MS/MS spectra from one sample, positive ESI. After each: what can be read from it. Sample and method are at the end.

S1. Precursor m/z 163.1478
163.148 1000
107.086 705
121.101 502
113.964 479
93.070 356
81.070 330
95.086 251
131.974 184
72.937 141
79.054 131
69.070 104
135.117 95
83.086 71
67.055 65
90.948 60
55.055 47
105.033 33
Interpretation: Composition C12H19+; not identified further. Estimated probability 0.99. Observed at 418 s.
Annotated peaks: 163.148 C12H19+ precursor | 135.117 C10H15+ (loss of C2H4) | 121.101 C9H13+ (loss of C3H6) | 107.086 C8H11+ (loss of C4H8) | 95.086 C7H11+ (loss of C5H8) | 93.070 C7H9+ (loss of C5H10) | 83.086 C6H11+ (loss of C6H8) | 81.070 C6H9+ (loss of C6H10) | 79.054 C6H7+ (loss of C6H12) | 69.070 C5H9+ (loss of C7H10) | 67.055 C5H7+ (loss of C7H12) | 55.055 C4H7+

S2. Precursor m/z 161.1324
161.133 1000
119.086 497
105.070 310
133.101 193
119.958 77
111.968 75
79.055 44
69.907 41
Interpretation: Composition C12H17+; not identified further. Estimated probability 1.00. Observed at 455 s.
Annotated peaks: 161.133 C12H17+ precursor | 133.101 C10H13+ (loss of C2H4) | 119.086 C9H11+ (loss of C3H6) | 105.070 C8H9+ (loss of C4H8) | 79.055 C6H7+ (loss of C6H10)

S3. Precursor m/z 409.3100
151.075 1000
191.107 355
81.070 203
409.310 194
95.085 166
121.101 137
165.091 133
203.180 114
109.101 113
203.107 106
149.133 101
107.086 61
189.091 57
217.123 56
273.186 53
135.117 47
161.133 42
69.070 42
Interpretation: Composition C28H41O2+; not identified further. Estimated probability 0.99. Observed at 548 s.
Annotated peaks: 409.310 C28H41O2+ precursor | 273.186 C18H25O2+ | 217.123 C14H17O2+ | 203.180 C15H23+ | 203.107 C13H15O2+ | 191.107 C12H15O2+ | 189.091 C12H13O2+ | 165.091 C10H13O2+ | 161.133 C12H17+ | 151.075 C9H11O2+ | 149.133 C11H17+ | 135.117 C10H15+ | 121.101 C9H13+ | 109.101 C8H13+ | 107.086 C8H11+ | 95.085 C7H11+ | 81.070 C6H9+ | 69.070 C5H9+
Candidates for C28H42O3 [M+H-H2O]+, with the chance of each: 13'-Hydroxy-gamma-tocotrienol, CC(=CCCC(C)=CCCC(C)=CCCC1(C)CCc2cc(O)c(C)c(C)c2O1)CO 13% | none of these 87%

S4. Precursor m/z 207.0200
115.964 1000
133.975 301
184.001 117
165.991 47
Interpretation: No confident match or formula. Observed at 588 s.

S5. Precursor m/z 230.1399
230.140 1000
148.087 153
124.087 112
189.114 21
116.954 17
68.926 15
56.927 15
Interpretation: Composition C12H16N5+; not identified further. Estimated probability 1.00. Observed at 512 s.
Annotated peaks: 230.140 C12H16N5+ precursor | 189.114 C10H13N4+ (loss of C2H3N) | 148.087 C8H10N3+ (loss of C4H6N2) | 124.087 C6H10N3+

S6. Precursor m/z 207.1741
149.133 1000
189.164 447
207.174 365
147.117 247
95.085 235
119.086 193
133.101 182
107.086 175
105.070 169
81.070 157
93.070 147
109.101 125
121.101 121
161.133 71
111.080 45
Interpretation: Composition C14H23O+; not identified further. Estimated probability 1.00. Observed at 424 s.
Annotated peaks: 207.174 C14H23O+ precursor | 189.164 C14H21+ (loss of H2O) | 161.133 C12H17+ (loss of C2H6O) | 149.133 C11H17+ (loss of C3H6O) | 147.117 C11H15+ (loss of C3H8O) | 133.101 C10H13+ (loss of C4H10O) | 121.101 C9H13+ (loss of C5H10O) | 119.086 C9H11+ (loss of C5H12O) | 111.080 C7H11O+ (loss of C7H12) | 109.101 C8H13+ (loss of C6H10O) | 107.086 C8H11+ | 105.070 C8H9+ | 95.085 C7H11+ | 93.070 C7H9+ | 81.070 C6H9+
Candidates for C14H22O [M+H]+, with the chance of each: alpha-Irone, CC(=O)C=CC1C(C)=CCC(C)C1(C)C 10% | none of these 90%

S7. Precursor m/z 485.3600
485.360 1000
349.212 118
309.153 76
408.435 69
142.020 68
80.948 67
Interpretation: Unassigned. Observed at 470 s.

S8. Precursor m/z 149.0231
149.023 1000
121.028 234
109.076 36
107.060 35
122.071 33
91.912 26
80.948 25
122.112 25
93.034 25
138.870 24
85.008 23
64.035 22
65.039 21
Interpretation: Composition C8H5O3+; not identified further. Estimated probability 0.99. Observed at 543 s.
Annotated peaks: 149.023 C8H5O3+ precursor | 121.028 C7H5O2+ (loss of CO) | 93.034 C6H5O+ (loss of C2O2) | 65.039 C5H5+ (loss of C3O3)

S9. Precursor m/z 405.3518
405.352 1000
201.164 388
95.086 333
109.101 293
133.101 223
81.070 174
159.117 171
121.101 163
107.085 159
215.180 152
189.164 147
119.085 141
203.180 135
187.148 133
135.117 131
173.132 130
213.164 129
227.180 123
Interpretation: Composition C30H45+; not identified further. Estimated probability 0.98. Observed at 423 s.
Annotated peaks: 405.352 C30H45+ precursor | 227.180 C17H23+ | 215.180 C16H23+ | 213.164 C16H21+ | 203.180 C15H23+ | 201.164 C15H21+ | 189.164 C14H21+ | 187.148 C14H19+ | 173.132 C13H17+ | 159.117 C12H15+ | 135.117 C10H15+ | 133.101 C10H13+ | 121.101 C9H13+ | 119.085 C9H11+ | 109.101 C8H13+ | 107.085 C8H11+ | 95.086 C7H11+ | 81.070 C6H9+

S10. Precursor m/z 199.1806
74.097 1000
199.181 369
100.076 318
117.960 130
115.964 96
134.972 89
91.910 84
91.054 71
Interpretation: Likely formula C11H22N2O ([M+H]+, ion C11H23N2O+). Estimated probability 0.97. Observed at 520 s.
Annotated peaks: 199.181 C11H23N2O+ precursor | 100.076 C5H10NO+ (loss of C6H13N) | 91.054 C7H7+ | 74.097 C4H12N+
Candidates for C11H22N2O [M+H]+, with the chance of each: 3-cyclohexyl-1,1-diethylurea, CCN(CC)C(=O)NC1CCCCC1 27% | none of these 73%

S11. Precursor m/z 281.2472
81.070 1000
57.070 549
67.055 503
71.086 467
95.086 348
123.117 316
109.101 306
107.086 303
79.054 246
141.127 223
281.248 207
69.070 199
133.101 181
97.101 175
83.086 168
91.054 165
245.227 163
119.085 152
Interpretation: Composition C18H33O2+; not identified further. Estimated probability 1.00. Observed at 430 s.
Annotated peaks: 281.248 C18H33O2+ precursor | 245.227 C18H29+ (loss of 2 H2O) | 141.127 C9H17O+ | 133.101 C10H13+ | 123.117 C9H15+ | 119.085 C9H11+ | 109.101 C8H13+ | 107.086 C8H11+ | 97.101 C7H13+ | 95.086 C7H11+ | 91.054 C7H7+ | 83.086 C6H11+ | 81.070 C6H9+ | 79.054 C6H7+ | 71.086 C5H11+ | 69.070 C5H9+ | 67.055 C5H7+ | 57.070 C4H9+

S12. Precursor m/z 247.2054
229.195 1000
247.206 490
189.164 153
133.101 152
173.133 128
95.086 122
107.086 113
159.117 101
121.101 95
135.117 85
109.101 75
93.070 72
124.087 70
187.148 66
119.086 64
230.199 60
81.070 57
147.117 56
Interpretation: Composition C17H27O+; not identified further. Estimated probability 1.00. Observed at 424 s.
Annotated peaks: 247.206 C17H27O+ precursor | 229.195 C17H25+ (loss of H2O) | 189.164 C14H21+ (loss of C3H6O) | 187.148 C14H19+ (loss of C3H8O) | 173.133 C13H17+ (loss of C4H10O) | 159.117 C12H15+ (loss of C5H12O) | 147.117 C11H15+ | 135.117 C10H15+ | 133.101 C10H13+ | 121.101 C9H13+ | 119.086 C9H11+ | 109.101 C8H13+ | 107.086 C8H11+ | 95.086 C7H11+ | 93.070 C7H9+ | 81.070 C6H9+
Candidates for C17H26O [M+H]+, with the chance of each: CC(=O)CC1(C)C2CC3(CC=C2C)C(C)CCC13 13% | CCC=CCC=CCC=CCC=CCCC(C)=O (in silico) 3% | none of these 84%

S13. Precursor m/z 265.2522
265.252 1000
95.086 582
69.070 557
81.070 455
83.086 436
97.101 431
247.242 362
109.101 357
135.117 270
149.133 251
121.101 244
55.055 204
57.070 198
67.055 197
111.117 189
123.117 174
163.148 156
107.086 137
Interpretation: FA 18:1, C18H34O2, [M+H-H2O]+ (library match). Observed at 417 s.
Annotated peaks: 265.252 C18H33O+ precursor | 247.242 C18H31+ (loss of H2O) | 163.148 C12H19+ | 149.133 C11H17+ | 135.117 C10H15+ | 123.117 C9H15+ | 121.101 C9H13+ | 111.117 C8H15+ | 109.101 C8H13+ | 107.086 C8H11+ | 97.101 C7H13+ | 95.086 C7H11+ | 83.086 C6H11+ | 81.070 C6H9+ | 69.070 C5H9+ | 67.055 C5H7+ | 57.070 C4H9+ | 55.055 C4H7+

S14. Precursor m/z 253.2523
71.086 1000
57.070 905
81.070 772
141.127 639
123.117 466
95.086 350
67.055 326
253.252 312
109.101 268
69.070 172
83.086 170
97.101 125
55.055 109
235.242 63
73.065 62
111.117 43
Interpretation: Composition C17H33O+; not identified further. Class: Fatty Acyls. Estimated probability 1.00. Observed at 431 s.
Annotated peaks: 253.252 C17H33O+ precursor | 235.242 C17H31+ (loss of H2O) | 141.127 C9H17O+ | 123.117 C9H15+ | 111.117 C8H15+ | 109.101 C8H13+ | 97.101 C7H13+ | 95.086 C7H11+ | 83.086 C6H11+ | 81.070 C6H9+ | 73.065 C4H9O+ | 71.086 C5H11+ | 69.070 C5H9+ | 67.055 C5H7+ | 57.070 C4H9+ | 55.055 C4H7+

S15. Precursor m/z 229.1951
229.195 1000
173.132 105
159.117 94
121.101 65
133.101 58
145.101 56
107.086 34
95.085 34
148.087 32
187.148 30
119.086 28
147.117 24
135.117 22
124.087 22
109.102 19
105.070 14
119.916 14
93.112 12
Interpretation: Composition C17H25+; not identified further. Estimated probability 0.99. Observed at 477 s.
Annotated peaks: 229.195 C17H25+ precursor | 187.148 C14H19+ (loss of C3H6) | 173.132 C13H17+ (loss of C4H8) | 159.117 C12H15+ (loss of C5H10) | 147.117 C11H15+ (loss of C6H10) | 145.101 C11H13+ (loss of C6H12) | 135.117 C10H15+ (loss of C7H10) | 133.101 C10H13+ (loss of C7H12) | 121.101 C9H13+ | 119.086 C9H11+ | 109.102 C8H13+ | 107.086 C8H11+ | 105.070 C8H9+ | 95.085 C7H11+

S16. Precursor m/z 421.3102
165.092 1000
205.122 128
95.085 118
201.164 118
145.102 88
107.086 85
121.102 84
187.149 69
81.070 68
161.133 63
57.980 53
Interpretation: Composition C29H41O2+; not identified further. Estimated probability 0.92. Observed at 443 s.
Annotated peaks: 205.122 C13H17O2+ | 201.164 C15H21+ | 187.149 C14H19+ | 165.092 C10H13O2+ | 161.133 C12H17+ | 145.102 C11H13+ | 121.102 C9H13+ | 107.086 C8H11+ | 95.085 C7H11+ | 81.070 C6H9+

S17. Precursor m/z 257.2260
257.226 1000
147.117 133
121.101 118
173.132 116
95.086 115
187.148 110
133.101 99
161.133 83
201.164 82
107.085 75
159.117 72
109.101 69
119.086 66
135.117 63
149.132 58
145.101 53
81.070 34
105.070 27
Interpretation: Composition C19H29+; not identified further. Estimated probability 1.00. Observed at 424 s.
Annotated peaks: 257.226 C19H29+ precursor | 201.164 C15H21+ (loss of C4H8) | 187.148 C14H19+ (loss of C5H10) | 173.132 C13H17+ (loss of C6H12) | 161.133 C12H17+ (loss of C7H12) | 159.117 C12H15+ (loss of C7H14) | 149.132 C11H17+ | 147.117 C11H15+ | 145.101 C11H13+ | 135.117 C10H15+ | 133.101 C10H13+ | 121.101 C9H13+ | 119.086 C9H11+ | 109.101 C8H13+ | 107.085 C8H11+ | 105.070 C8H9+ | 95.086 C7H11+ | 81.070 C6H9+
Candidates, with the chance of each: Androstane-3,17-diol, CC12CCC3C(CCC4CC(O)CCC43C)C1CCC2O as [M+H-2H2O]+ 13% | CC12CCCC1C1CC=C3CC(O)CCC3(C)C1CC2 as [M+H-H2O]+ 9% | CC12CCCC=C1CCC1C2CCC2(C)C(O)CCC12 as [M+H-H2O]+ 9% | none of these 69%

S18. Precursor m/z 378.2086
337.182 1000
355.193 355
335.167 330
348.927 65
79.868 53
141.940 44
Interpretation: Not annotated. Observed at 419 s.

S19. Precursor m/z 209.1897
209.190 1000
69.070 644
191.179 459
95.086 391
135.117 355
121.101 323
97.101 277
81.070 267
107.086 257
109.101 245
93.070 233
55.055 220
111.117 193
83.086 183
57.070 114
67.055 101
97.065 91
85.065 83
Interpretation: Composition C14H25O+; not identified further. Estimated probability 1.00. Observed at 418 s.
Annotated peaks: 209.190 C14H25O+ precursor | 191.179 C14H23+ (loss of H2O) | 135.117 C10H15+ (loss of C4H10O) | 121.101 C9H13+ (loss of C5H12O) | 111.117 C8H15+ (loss of C6H10O) | 109.101 C8H13+ | 107.086 C8H11+ | 97.101 C7H13+ | 97.065 C6H9O+ | 95.086 C7H11+ | 93.070 C7H9+ | 85.065 C5H9O+ | 83.086 C6H11+ | 81.070 C6H9+ | 69.070 C5H9+ | 67.055 C5H7+ | 57.070 C4H9+ | 55.055 C4H7+

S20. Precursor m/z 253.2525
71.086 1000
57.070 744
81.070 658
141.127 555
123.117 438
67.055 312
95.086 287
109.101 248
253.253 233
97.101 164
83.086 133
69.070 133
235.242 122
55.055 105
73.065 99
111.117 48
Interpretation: Composition C17H33O+; not identified further. Estimated probability 1.00. Observed at 490 s.
Annotated peaks: 253.253 C17H33O+ precursor | 235.242 C17H31+ (loss of H2O) | 141.127 C9H17O+ | 123.117 C9H15+ | 111.117 C8H15+ | 109.101 C8H13+ | 97.101 C7H13+ | 95.086 C7H11+ | 83.086 C6H11+ | 81.070 C6H9+ | 73.065 C4H9O+ | 71.086 C5H11+ | 69.070 C5H9+ | 67.055 C5H7+ | 57.070 C4H9+ | 55.055 C4H7+

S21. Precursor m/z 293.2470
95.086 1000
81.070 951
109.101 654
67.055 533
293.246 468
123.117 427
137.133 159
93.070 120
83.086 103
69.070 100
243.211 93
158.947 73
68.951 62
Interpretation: Composition C19H33O2+; not identified further. Estimated probability 1.00. Observed at 510 s.
Annotated peaks: 293.246 C19H33O2+ precursor | 243.211 C18H27+ (loss of CH6O2) | 137.133 C10H17+ | 123.117 C9H15+ | 109.101 C8H13+ | 95.086 C7H11+ | 93.070 C7H9+ | 83.086 C6H11+ | 81.070 C6H9+ | 69.070 C5H9+ | 67.055 C5H7+

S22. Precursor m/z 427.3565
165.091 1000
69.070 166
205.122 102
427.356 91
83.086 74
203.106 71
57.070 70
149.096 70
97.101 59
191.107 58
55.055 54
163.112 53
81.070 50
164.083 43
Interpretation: Composition C29H47O2+; not identified further. Estimated probability 0.99. Observed at 525 s.
Annotated peaks: 427.356 C29H47O2+ precursor | 205.122 C13H17O2+ | 203.106 C13H15O2+ | 191.107 C12H15O2+ | 165.091 C10H13O2+ | 163.112 C11H15O+ | 149.096 C10H13O+ | 97.101 C7H13+ | 83.086 C6H11+ | 81.070 C6H9+ | 69.070 C5H9+ | 57.070 C4H9+ | 55.055 C4H7+

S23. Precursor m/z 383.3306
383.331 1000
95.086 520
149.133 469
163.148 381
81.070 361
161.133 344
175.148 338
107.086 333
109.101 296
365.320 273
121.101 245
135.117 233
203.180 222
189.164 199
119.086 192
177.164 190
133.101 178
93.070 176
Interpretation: Composition C27H43O+; not identified further. Estimated probability 1.00. Observed at 424 s.
Annotated peaks: 383.331 C27H43O+ precursor | 365.320 C27H41+ (loss of H2O) | 203.180 C15H23+ | 189.164 C14H21+ | 177.164 C13H21+ | 175.148 C13H19+ | 163.148 C12H19+ | 161.133 C12H17+ | 149.133 C11H17+ | 135.117 C10H15+ | 133.101 C10H13+ | 121.101 C9H13+ | 119.086 C9H11+ | 109.101 C8H13+ | 107.086 C8H11+ | 95.086 C7H11+ | 93.070 C7H9+ | 81.070 C6H9+

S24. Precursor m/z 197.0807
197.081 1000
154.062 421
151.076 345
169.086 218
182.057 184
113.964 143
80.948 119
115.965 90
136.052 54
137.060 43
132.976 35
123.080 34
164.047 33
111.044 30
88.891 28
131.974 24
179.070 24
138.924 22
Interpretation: Likely formula C10H12O4 ([M+H]+, ion C10H13O4+). Estimated probability 0.96. Observed at 464 s.
Annotated peaks: 197.081 C10H13O4+ precursor | 182.057 C9H10O4+• | 179.070 C10H11O3+ (loss of H2O) | 169.086 C9H13O3+ (loss of CO) | 154.062 C8H10O3+• | 151.076 C9H11O2+ (loss of CH2O2) | 137.060 C8H9O2+ (loss of C2H4O2) | 136.052 C8H8O2+• | 123.080 C8H11O+ (loss of C2H2O3) | 111.044 C6H7O2+ (loss of C4H6O2)
Candidates for C10H12O4 [M+H]+, with the chance of each: 2,6-dimethoxy-3,5-dimethylcyclohexa-2,5-diene-1,4-dione, COC1=C(C)C(=O)C(C)=C(OC)C1=O 7% | Aurantiogliocladin, COC1=C(OC)C(=O)C(C)=C(C)C1=O 5% | 4,5-dimethoxy-3,6-dimethylcyclohexa-3,5-diene-1,2-dione, COC1=C(C)C(=O)C(=O)C(C)=C1OC 4% | none of these 84%

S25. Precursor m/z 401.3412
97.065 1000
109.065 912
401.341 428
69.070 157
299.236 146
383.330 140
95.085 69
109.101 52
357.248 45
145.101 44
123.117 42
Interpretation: Composition C27H45O2+; not identified further. Class: Steroids and steroid derivatives. Estimated probability 1.00. Observed at 477 s.
Annotated peaks: 401.341 C27H45O2+ precursor | 383.330 C27H43O+ (loss of H2O) | 299.236 C21H31O+ | 145.101 C11H13+ | 123.117 C9H15+ | 109.101 C8H13+ | 109.065 C7H9O+ | 97.065 C6H9O+ | 95.085 C7H11+ | 69.070 C5H9+

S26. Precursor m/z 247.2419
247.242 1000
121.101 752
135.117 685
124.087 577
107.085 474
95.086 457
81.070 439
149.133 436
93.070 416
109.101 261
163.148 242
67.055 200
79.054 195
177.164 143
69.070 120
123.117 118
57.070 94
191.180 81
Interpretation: Composition C18H31+; not identified further. Estimated probability 1.00. Observed at 478 s.
Annotated peaks: 247.242 C18H31+ precursor | 191.180 C14H23+ (loss of C4H8) | 177.164 C13H21+ (loss of C5H10) | 163.148 C12H19+ (loss of C6H12) | 149.133 C11H17+ (loss of C7H14) | 135.117 C10H15+ | 123.117 C9H15+ | 121.101 C9H13+ | 109.101 C8H13+ | 107.085 C8H11+ | 95.086 C7H11+ | 93.070 C7H9+ | 81.070 C6H9+ | 79.054 C6H7+ | 69.070 C5H9+ | 67.055 C5H7+ | 57.070 C4H9+

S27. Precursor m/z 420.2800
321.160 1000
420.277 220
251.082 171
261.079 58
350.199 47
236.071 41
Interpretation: Unknown. Observed at 565 s.

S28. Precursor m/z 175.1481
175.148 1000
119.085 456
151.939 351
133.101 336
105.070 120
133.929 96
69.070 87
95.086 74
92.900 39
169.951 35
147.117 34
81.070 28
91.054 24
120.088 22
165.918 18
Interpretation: Composition C13H19+; not identified further. Estimated probability 1.00. Observed at 483 s.
Annotated peaks: 175.148 C13H19+ precursor | 147.117 C11H15+ (loss of C2H4) | 133.101 C10H13+ (loss of C3H6) | 119.085 C9H11+ (loss of C4H8) | 105.070 C8H9+ (loss of C5H10) | 95.086 C7H11+ (loss of C6H8) | 91.054 C7H7+ (loss of C6H12) | 81.070 C6H9+ (loss of C7H10) | 69.070 C5H9+

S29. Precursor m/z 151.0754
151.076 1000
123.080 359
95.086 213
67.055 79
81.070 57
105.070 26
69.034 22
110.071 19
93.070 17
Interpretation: Composition C9H11O2+; not identified further. Estimated probability 1.00. Observed at 452 s.
Annotated peaks: 151.076 C9H11O2+ precursor | 123.080 C8H11O+ (loss of CO) | 105.070 C8H9+ (loss of CH2O2) | 95.086 C7H11+ (loss of C2O2) | 93.070 C7H9+ (loss of C2H2O2) | 81.070 C6H9+ (loss of C3H2O2) | 69.034 C4H5O+ (loss of C5H6O) | 67.055 C5H7+ (loss of C4H4O2)

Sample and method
Organism or sample type: Mus musculus
MS platform: Q Exactive
Sample: setting: normal light:dark cycle; social defeat: SD; treatment: heat-killed Mycobacterium vaccae immunization (vs vehicle); strain: C57BL/6N; method: C18 reverse phase, positive mode, Q Exactive; time: day 48; material: feces; latitude and longitude as deposited: 40.10 N, 107.25 W
Study: ONR Primary - Stool
MassIVE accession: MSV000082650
